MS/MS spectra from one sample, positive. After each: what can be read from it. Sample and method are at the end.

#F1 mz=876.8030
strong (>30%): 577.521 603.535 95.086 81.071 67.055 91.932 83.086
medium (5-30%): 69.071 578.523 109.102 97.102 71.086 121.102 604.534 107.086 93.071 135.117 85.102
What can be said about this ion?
triacylglycerol; TG 52:2; C55H102O6; [M+NH4]+. Only the total of carbons and double bonds is known. Retention 1054 s.
Annotated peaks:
  67.055 C5H7+
  69.071 C5H9+
  71.086 C5H11+
  81.071 C6H9+
  83.086 C6H11+
  85.102 C6H13+
  93.071 C7H9+
  95.086 C7H11+
  97.102 C7H13+
  107.086 C8H11+
  109.102 C8H13+
  121.102 C9H13+
  135.117 C10H15+
  577.521 C37H69O4+
  603.535 C39H71O4+
  604.534 C38H70NO4+

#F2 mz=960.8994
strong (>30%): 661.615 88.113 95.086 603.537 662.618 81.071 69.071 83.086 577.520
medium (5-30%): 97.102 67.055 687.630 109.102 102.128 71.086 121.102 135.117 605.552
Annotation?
Composition C61H118NO6+; not identified further. Likely class: Glycerolipids. Confidence 1.00. Retention 1054 s.
Annotated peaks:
  67.055 C5H7+
  69.071 C5H9+
  71.086 C5H11+
  81.071 C6H9+
  83.086 C6H11+
  95.086 C7H11+
  97.102 C7H13+
  109.102 C8H13+
  121.102 C9H13+
  135.117 C10H15+
  577.520 C37H69O4+
  603.537 C39H71O4+
  605.552 C39H73O4+
  661.615 C43H81O4+
  687.630 C45H83O4+

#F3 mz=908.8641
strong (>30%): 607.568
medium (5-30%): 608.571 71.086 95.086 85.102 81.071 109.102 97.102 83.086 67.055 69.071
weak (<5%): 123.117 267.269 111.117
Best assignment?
triacylglycerol; TG 54:0; C57H110O6; [M+NH4]+. Only the total of carbons and double bonds is known. Retention 1062 s.
Annotated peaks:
  67.055 C5H7+
  69.071 C5H9+
  71.086 C5H11+
  81.071 C6H9+
  83.086 C6H11+
  85.102 C6H13+
  95.086 C7H11+
  97.102 C7H13+
  109.102 C8H13+
  123.117 C9H15+
  607.568 C39H75O4+

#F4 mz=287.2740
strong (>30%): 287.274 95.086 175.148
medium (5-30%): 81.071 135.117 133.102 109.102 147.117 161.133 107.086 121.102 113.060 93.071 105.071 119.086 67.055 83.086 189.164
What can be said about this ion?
Composition C21H35+; not identified further. Confidence 0.99. Retention 1038 s.
Annotated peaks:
  67.055 C5H7+
  81.071 C6H9+
  83.086 C6H11+
  93.071 C7H9+ (C14H26 lost)
  95.086 C7H11+ (C14H24 lost)
  105.071 C8H9+ (C13H26 lost)
  107.086 C8H11+ (C13H24 lost)
  109.102 C8H13+ (C13H22 lost)
  119.086 C9H11+ (C12H24 lost)
  121.102 C9H13+ (C12H22 lost)
  133.102 C10H13+ (C11H22 lost)
  135.117 C10H15+ (C11H20 lost)
  147.117 C11H15+ (C10H20 lost)
  161.133 C12H17+ (C9H18 lost)
  175.148 C13H19+ (C8H16 lost)
  189.164 C14H21+ (C7H14 lost)
  287.274 C21H35+ (precursor)

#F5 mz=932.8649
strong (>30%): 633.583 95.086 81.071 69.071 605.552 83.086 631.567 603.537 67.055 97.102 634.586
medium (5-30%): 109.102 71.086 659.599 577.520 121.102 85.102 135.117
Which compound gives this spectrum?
Lipid: TG 56:2 (C59H110O6, [M+NH4]+). Sum composition; the individual chains are not resolved. Retention 1039 s.
Annotated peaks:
  67.055 C5H7+
  69.071 C5H9+
  71.086 C5H11+
  81.071 C6H9+
  83.086 C6H11+
  85.102 C6H13+
  95.086 C7H11+
  97.102 C7H13+
  109.102 C8H13+
  121.102 C9H13+
  135.117 C10H15+
  577.520 C37H69O4+
  603.537 C39H71O4+
  605.552 C39H73O4+
  631.567 C41H75O4+
  633.583 C41H77O4+
  659.599 C43H79O4+

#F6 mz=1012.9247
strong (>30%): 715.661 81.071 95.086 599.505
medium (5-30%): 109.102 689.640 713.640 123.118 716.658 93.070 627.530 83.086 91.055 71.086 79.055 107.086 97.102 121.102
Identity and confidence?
Composition C65H122NO6+; not identified further. Likely class: Glycerolipids. Confidence 0.99. Retention 1061 s.
Annotated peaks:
  71.086 C5H11+
  79.055 C6H7+
  81.071 C6H9+
  83.086 C6H11+
  91.055 C7H7+
  93.070 C7H9+
  95.086 C7H11+
  97.102 C7H13+
  107.086 C8H11+
  109.102 C8H13+
  121.102 C9H13+
  123.118 C9H15+
  599.505 C39H67O4+
  627.530 C40H69NO4+•
  689.640 C44H83NO4+•
  713.640 C46H83NO4+•
  715.661 C47H87O4+
  716.658 C46H86NO4+

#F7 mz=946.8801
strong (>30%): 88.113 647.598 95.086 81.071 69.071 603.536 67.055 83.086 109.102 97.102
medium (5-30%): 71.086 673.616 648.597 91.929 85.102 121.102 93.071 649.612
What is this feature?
Composition C60H116NO6+; not identified further. Likely class: Glycerolipids. Confidence 0.95. Retention 1049 s.
Annotated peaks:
  67.055 C5H7+
  69.071 C5H9+
  71.086 C5H11+
  81.071 C6H9+
  83.086 C6H11+
  85.102 C6H13+
  93.071 C7H9+
  95.086 C7H11+
  97.102 C7H13+
  109.102 C8H13+
  121.102 C9H13+
  603.536 C39H71O4+
  647.598 C42H79O4+
  648.597 C41H78NO4+
  673.616 C44H81O4+

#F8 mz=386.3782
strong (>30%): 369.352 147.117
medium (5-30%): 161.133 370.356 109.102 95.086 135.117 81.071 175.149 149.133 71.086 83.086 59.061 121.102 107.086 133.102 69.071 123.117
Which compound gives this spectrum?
Composition C27H48N+; not identified further. Likely class: Steroids and steroid derivatives. Confidence 1.00. Retention 1037 s.
Annotated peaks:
  69.071 C5H9+
  71.086 C5H11+
  81.071 C6H9+
  83.086 C6H11+
  95.086 C7H11+
  107.086 C8H11+
  109.102 C8H13+
  121.102 C9H13+
  123.117 C9H15+
  133.102 C10H13+
  135.117 C10H15+
  147.117 C11H15+
  149.133 C11H17+
  161.133 C12H17+
  175.149 C13H19+
  369.352 C27H45+ (NH3 lost)

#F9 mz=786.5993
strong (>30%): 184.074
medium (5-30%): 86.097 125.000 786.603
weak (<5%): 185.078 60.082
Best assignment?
PC 36:2, C44H84NO8P, [M+H]+; phosphatidylcholine by its class-specific fragments. Sum composition; the individual chains are not resolved. Retention 1046 s.
Annotated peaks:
  86.097 C5H12N+
  125.000 C2H6O4P+
  184.074 C5H15NO4P+
  786.603 C44H85NO8P+ (precursor)

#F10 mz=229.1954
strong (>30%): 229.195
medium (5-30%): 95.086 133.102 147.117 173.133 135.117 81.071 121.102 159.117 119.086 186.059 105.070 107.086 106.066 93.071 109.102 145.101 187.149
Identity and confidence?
Composition C17H25+; not identified further. Confidence 0.99. Retention 1040 s.
Annotated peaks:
  81.071 C6H9+ (C11H16 lost)
  93.071 C7H9+ (C10H16 lost)
  95.086 C7H11+ (C10H14 lost)
  105.070 C8H9+ (C9H16 lost)
  107.086 C8H11+ (C9H14 lost)
  109.102 C8H13+ (C9H12 lost)
  119.086 C9H11+ (C8H14 lost)
  121.102 C9H13+ (C8H12 lost)
  133.102 C10H13+ (C7H12 lost)
  135.117 C10H15+ (C7H10 lost)
  145.101 C11H13+ (C6H12 lost)
  147.117 C11H15+ (C6H10 lost)
  159.117 C12H15+ (C5H10 lost)
  173.133 C13H17+ (C4H8 lost)
  187.149 C14H19+ (C3H6 lost)
  229.195 C17H25+ (precursor)

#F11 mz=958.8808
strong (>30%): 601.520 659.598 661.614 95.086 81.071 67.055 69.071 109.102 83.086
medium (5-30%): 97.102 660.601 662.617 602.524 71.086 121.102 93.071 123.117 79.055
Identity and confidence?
Composition C61H116NO6+; not identified further. Likely class: Glycerolipids. Confidence 1.00. Retention 1043 s.
Annotated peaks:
  67.055 C5H7+
  69.071 C5H9+
  71.086 C5H11+
  79.055 C6H7+
  81.071 C6H9+
  83.086 C6H11+
  93.071 C7H9+
  95.086 C7H11+
  97.102 C7H13+
  109.102 C8H13+
  121.102 C9H13+
  123.117 C9H15+
  601.520 C39H69O4+
  659.598 C43H79O4+
  661.614 C43H81O4+

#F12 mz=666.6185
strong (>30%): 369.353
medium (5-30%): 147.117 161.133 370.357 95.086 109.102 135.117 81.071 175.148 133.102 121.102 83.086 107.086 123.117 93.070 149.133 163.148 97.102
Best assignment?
[M+NH4]+ of CE 18:2, C45H76O2 (rule-based lipid annotation). Retention 1061 s.
Annotated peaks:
  81.071 C6H9+
  83.086 C6H11+
  93.070 C7H9+
  95.086 C7H11+
  97.102 C7H13+
  107.086 C8H11+
  109.102 C8H13+
  121.102 C9H13+
  123.117 C9H15+
  133.102 C10H13+
  135.117 C10H15+
  147.117 C11H15+
  149.133 C11H17+
  161.133 C12H17+
  163.148 C12H19+
  175.148 C13H19+
  369.353 C27H45+

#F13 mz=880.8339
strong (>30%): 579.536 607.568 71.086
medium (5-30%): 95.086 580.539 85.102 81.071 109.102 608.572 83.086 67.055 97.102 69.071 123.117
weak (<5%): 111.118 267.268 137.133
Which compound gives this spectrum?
Level 3: TG 52:0 | C55H106O6 | [M+NH4]+. Retention 1042 s.
Annotated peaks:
  67.055 C5H7+
  69.071 C5H9+
  71.086 C5H11+
  81.071 C6H9+
  83.086 C6H11+
  85.102 C6H13+
  95.086 C7H11+
  97.102 C7H13+
  109.102 C8H13+
  111.118 C8H15+
  123.117 C9H15+
  579.536 C37H71O4+
  607.568 C39H75O4+

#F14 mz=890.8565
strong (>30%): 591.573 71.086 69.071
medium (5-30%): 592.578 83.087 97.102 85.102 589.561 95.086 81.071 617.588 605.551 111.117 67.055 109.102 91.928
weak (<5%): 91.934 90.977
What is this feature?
Best ion formula, uncertain: C57H112NO5+. Retention 1051 s.
Annotated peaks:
  67.055 C5H7+
  69.071 C5H9+
  71.086 C5H11+
  81.071 C6H9+
  83.087 C6H11+
  85.102 C6H13+
  95.086 C7H11+
  97.102 C7H13+
  109.102 C8H13+
  111.117 C8H15+
  589.561 C39H73O3+
  591.573 C39H75O3+
  605.551 C39H73O4+
  617.588 C41H77O3+

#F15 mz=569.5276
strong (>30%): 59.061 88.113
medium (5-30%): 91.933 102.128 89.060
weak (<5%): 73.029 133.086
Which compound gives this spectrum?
Composition C34H69N2O4+; not identified further. Another ion of the same compound would help confirm this. Confidence 0.93. Retention 1070 s.
Annotated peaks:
  59.061 C2H7N2+
  88.113 C5H14N+
  102.128 C6H16N+

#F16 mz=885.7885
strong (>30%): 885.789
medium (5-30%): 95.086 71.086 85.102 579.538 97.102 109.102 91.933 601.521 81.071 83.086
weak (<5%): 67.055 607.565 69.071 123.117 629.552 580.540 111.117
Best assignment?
Ion C55H106NaO6+, likely [M+Na]+ of C55H106O6; structure open. Likely class: Glycerolipids. Confidence 0.94. Retention 1041 s.
Annotated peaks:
  67.055 C5H7+
  69.071 C5H9+
  71.086 C5H11+
  81.071 C6H9+
  83.086 C6H11+
  85.102 C6H13+
  95.086 C7H11+
  97.102 C7H13+
  109.102 C8H13+
  111.117 C8H15+
  123.117 C9H15+
  601.521 C37H70NaO4+
  629.552 C39H74NaO4+
  885.789 C55H106NaO6+ (precursor)

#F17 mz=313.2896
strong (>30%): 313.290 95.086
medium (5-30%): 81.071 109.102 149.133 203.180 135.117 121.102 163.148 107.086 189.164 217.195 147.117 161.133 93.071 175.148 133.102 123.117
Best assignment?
Composition C23H37+; not identified further. Confidence 0.90. Retention 1038 s.
Annotated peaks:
  81.071 C6H9+
  93.071 C7H9+
  95.086 C7H11+
  107.086 C8H11+
  109.102 C8H13+
  121.102 C9H13+ (C14H24 lost)
  123.117 C9H15+ (C14H22 lost)
  133.102 C10H13+ (C13H24 lost)
  135.117 C10H15+ (C13H22 lost)
  147.117 C11H15+ (C12H22 lost)
  149.133 C11H17+ (C12H20 lost)
  161.133 C12H17+ (C11H20 lost)
  163.148 C12H19+ (C11H18 lost)
  175.148 C13H19+ (C10H18 lost)
  189.164 C14H21+ (C9H16 lost)
  203.180 C15H23+ (C8H14 lost)
  217.195 C16H25+ (C7H12 lost)
  313.290 C23H37+ (precursor)

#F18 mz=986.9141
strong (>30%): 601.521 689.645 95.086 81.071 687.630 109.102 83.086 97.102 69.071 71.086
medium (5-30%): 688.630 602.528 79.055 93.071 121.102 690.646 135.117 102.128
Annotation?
Composition C63H120NO6+; not identified further. Likely class: Glycerolipids. Confidence 1.00. Retention 1064 s.
Annotated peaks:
  69.071 C5H9+
  71.086 C5H11+
  79.055 C6H7+
  81.071 C6H9+
  83.086 C6H11+
  93.071 C7H9+
  95.086 C7H11+
  97.102 C7H13+
  109.102 C8H13+
  121.102 C9H13+
  135.117 C10H15+
  601.521 C39H69O4+
  602.528 C39H70O4+•
  687.630 C45H83O4+
  688.630 C44H82NO4+
  689.645 C45H85O4+

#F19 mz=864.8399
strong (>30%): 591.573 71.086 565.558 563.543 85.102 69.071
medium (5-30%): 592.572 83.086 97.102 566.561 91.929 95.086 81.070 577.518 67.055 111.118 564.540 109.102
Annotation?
Composition C55H110NO5+; not identified further. Likely class: Glycerolipids. Confidence 0.99. Retention 1051 s.
Annotated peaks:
  67.055 C5H7+
  69.071 C5H9+
  71.086 C5H11+
  81.070 C6H9+
  83.086 C6H11+
  85.102 C6H13+
  95.086 C7H11+
  97.102 C7H13+
  109.102 C8H13+
  111.118 C8H15+
  563.543 C37H71O3+
  564.540 C36H70NO3+
  565.558 C37H73O3+
  591.573 C39H75O3+
  592.572 C38H74NO3+

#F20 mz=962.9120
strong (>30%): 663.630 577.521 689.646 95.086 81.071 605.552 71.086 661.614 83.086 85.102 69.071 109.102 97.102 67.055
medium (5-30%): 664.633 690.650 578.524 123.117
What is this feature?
Composition C61H120NO6+; not identified further. Confidence 1.00. Retention 1072 s.
Annotated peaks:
  67.055 C5H7+
  69.071 C5H9+
  71.086 C5H11+
  81.071 C6H9+
  83.086 C6H11+
  85.102 C6H13+
  95.086 C7H11+
  97.102 C7H13+
  109.102 C8H13+
  123.117 C9H15+
  577.521 C37H69O4+
  605.552 C39H73O4+
  661.614 C43H81O4+
  663.630 C43H83O4+
  689.646 C45H85O4+

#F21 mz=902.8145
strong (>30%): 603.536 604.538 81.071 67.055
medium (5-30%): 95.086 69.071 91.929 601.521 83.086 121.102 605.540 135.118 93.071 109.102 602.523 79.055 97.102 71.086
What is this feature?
Composition C57H108NO6+; not identified further. Likely class: Glycerolipids. Confidence 1.00. Retention 1104 s.
Annotated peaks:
  67.055 C5H7+
  69.071 C5H9+
  71.086 C5H11+
  79.055 C6H7+
  81.071 C6H9+
  83.086 C6H11+
  93.071 C7H9+
  95.086 C7H11+
  97.102 C7H13+
  109.102 C8H13+
  121.102 C9H13+
  135.118 C10H15+
  601.521 C39H69O4+
  603.536 C39H71O4+

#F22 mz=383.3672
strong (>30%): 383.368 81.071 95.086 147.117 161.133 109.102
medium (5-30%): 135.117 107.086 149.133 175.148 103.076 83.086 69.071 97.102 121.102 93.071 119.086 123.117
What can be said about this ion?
Composition C28H47+; not identified further. Likely class: Steroids and steroid derivatives. Confidence 1.00. Retention 1045 s.
Chance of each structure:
  Campesterol, CC(C)C(C)CCC(C)C1CCC2C3CC=C4CC(O)CCC4(C)C3CCC12C as [M+H-H2O]+, p=26%
  6alpha-hydroxycampestanol, CC(C)C(C)CCC(C)C1CCC2C3CC(O)C4CC(O)CCC4(C)C3CCC12C as [M+H-2H2O]+, p=4%
  not listed, p=70%
Annotated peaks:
  69.071 C5H9+
  81.071 C6H9+
  83.086 C6H11+
  93.071 C7H9+
  95.086 C7H11+
  97.102 C7H13+
  107.086 C8H11+
  109.102 C8H13+
  119.086 C9H11+
  121.102 C9H13+
  123.117 C9H15+
  135.117 C10H15+
  147.117 C11H15+
  149.133 C11H17+
  161.133 C12H17+
  175.148 C13H19+
  383.368 C28H47+ (precursor)

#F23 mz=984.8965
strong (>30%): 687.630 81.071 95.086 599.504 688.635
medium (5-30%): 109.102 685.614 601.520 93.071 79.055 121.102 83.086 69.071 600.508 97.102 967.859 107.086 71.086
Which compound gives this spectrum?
triacylglycerol; TG 60:4; C63H114O6; [M+NH4]+. Sum composition; the individual chains are not resolved. Retention 1043 s.
Annotated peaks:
  69.071 C5H9+
  71.086 C5H11+
  79.055 C6H7+
  81.071 C6H9+
  83.086 C6H11+
  93.071 C7H9+
  95.086 C7H11+
  97.102 C7H13+
  107.086 C8H11+
  109.102 C8H13+
  121.102 C9H13+
  599.504 C39H67O4+
  601.520 C39H69O4+
  685.614 C45H81O4+
  687.630 C45H83O4+

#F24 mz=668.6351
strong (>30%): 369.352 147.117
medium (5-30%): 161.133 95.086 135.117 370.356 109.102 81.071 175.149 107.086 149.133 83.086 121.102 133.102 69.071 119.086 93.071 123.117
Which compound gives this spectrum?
Fragments are those of a cholesteryl ester. Mass fits CE 18:1, C45H78O2, as [M+NH4]+. The chain is known only by its carbons and double bonds. Retention 1042 s.
Annotated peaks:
  69.071 C5H9+
  81.071 C6H9+
  83.086 C6H11+
  93.071 C7H9+
  95.086 C7H11+
  107.086 C8H11+
  109.102 C8H13+
  119.086 C9H11+
  121.102 C9H13+
  123.117 C9H15+
  133.102 C10H13+
  135.117 C10H15+
  147.117 C11H15+
  149.133 C11H17+
  161.133 C12H17+
  175.149 C13H19+
  369.352 C27H45+

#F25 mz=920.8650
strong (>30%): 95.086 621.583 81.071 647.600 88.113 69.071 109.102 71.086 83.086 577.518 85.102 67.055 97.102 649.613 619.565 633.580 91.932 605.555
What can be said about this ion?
Composition C58H114NO6+; not identified further. Likely class: Glycerolipids. Confidence 0.99. Retention 1049 s.
Annotated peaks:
  67.055 C5H7+
  69.071 C5H9+
  71.086 C5H11+
  81.071 C6H9+
  83.086 C6H11+
  85.102 C6H13+
  95.086 C7H11+
  97.102 C7H13+
  109.102 C8H13+
  605.555 C39H73O4+
  619.565 C40H75O4+
  621.583 C40H77O4+
  647.600 C42H79O4+
  649.613 C42H81O4+

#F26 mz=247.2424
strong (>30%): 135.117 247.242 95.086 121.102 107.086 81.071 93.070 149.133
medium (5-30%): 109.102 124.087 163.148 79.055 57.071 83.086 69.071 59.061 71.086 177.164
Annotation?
Composition C18H31+; not identified further. Confidence 1.00. Retention 1043 s.
Annotated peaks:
  57.071 C4H9+ (C14H22 lost)
  69.071 C5H9+ (C13H22 lost)
  71.086 C5H11+ (C13H20 lost)
  79.055 C6H7+ (C12H24 lost)
  81.071 C6H9+ (C12H22 lost)
  83.086 C6H11+ (C12H20 lost)
  93.070 C7H9+ (C11H22 lost)
  95.086 C7H11+ (C11H20 lost)
  107.086 C8H11+ (C10H20 lost)
  109.102 C8H13+ (C10H18 lost)
  121.102 C9H13+ (C9H18 lost)
  135.117 C10H15+ (C8H16 lost)
  149.133 C11H17+ (C7H14 lost)
  163.148 C12H19+ (C6H12 lost)
  177.164 C13H21+ (C5H10 lost)
  247.242 C18H31+ (precursor)

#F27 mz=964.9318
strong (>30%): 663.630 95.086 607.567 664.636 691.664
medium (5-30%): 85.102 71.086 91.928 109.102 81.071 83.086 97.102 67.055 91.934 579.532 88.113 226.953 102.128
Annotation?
triacylglycerol; TG 58:0; C61H118O6; [M+NH4]+. Retention 1086 s.
Annotated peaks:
  67.055 C5H7+
  71.086 C5H11+
  81.071 C6H9+
  83.086 C6H11+
  85.102 C6H13+
  88.113 C5H14N+
  95.086 C7H11+
  97.102 C7H13+
  102.128 C6H16N+
  109.102 C8H13+
  607.567 C39H75O4+
  663.630 C43H83O4+
  691.664 C45H87O4+

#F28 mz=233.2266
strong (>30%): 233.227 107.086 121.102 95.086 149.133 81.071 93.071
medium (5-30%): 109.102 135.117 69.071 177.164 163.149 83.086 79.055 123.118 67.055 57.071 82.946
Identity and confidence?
Composition C17H29+; not identified further. Confidence 1.00. Retention 1038 s.
Chance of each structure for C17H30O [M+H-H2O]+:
  heptadeca-7,9,12-trien-6-ol, CCCCC=CCC=CC=CC(O)CCCCC, p=11%
  C=CCCCCCC(O)C=CC=CCCCCC (in silico), p=4%
  not listed, p=85%
Annotated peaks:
  57.071 C4H9+ (C13H20 lost)
  67.055 C5H7+ (C12H22 lost)
  69.071 C5H9+ (C12H20 lost)
  79.055 C6H7+ (C11H22 lost)
  81.071 C6H9+ (C11H20 lost)
  83.086 C6H11+ (C11H18 lost)
  93.071 C7H9+ (C10H20 lost)
  95.086 C7H11+ (C10H18 lost)
  107.086 C8H11+ (C9H18 lost)
  109.102 C8H13+ (C9H16 lost)
  121.102 C9H13+ (C8H16 lost)
  123.118 C9H15+ (C8H14 lost)
  135.117 C10H15+ (C7H14 lost)
  149.133 C11H17+ (C6H12 lost)
  163.149 C12H19+ (C5H10 lost)
  177.164 C13H21+ (C4H8 lost)
  233.227 C17H29+ (precursor)

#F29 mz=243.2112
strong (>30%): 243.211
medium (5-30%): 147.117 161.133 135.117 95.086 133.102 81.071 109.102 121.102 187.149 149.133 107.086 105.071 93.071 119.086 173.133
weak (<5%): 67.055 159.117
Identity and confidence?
Composition C18H27+; not identified further. Confidence 1.00. Retention 1037 s.
Annotated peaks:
  67.055 C5H7+ (C13H20 lost)
  81.071 C6H9+ (C12H18 lost)
  93.071 C7H9+ (C11H18 lost)
  95.086 C7H11+ (C11H16 lost)
  105.071 C8H9+ (C10H18 lost)
  107.086 C8H11+ (C10H16 lost)
  109.102 C8H13+ (C10H14 lost)
  119.086 C9H11+ (C9H16 lost)
  121.102 C9H13+ (C9H14 lost)
  133.102 C10H13+ (C8H14 lost)
  135.117 C10H15+ (C8H12 lost)
  147.117 C11H15+ (C7H12 lost)
  149.133 C11H17+ (C7H10 lost)
  159.117 C12H15+ (C6H12 lost)
  161.133 C12H17+ (C6H10 lost)
  173.133 C13H17+ (C5H10 lost)
  187.149 C14H19+ (C4H8 lost)
  243.211 C18H27+ (precursor)

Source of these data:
Sample origin: Homo sapiens
Instrument: Q-Exactive
Preparation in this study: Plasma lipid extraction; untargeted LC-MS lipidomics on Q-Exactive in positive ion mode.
Material: plasma
Method: positive mode LC-MS, Q-Exactive
Clinical group: normal control
Study: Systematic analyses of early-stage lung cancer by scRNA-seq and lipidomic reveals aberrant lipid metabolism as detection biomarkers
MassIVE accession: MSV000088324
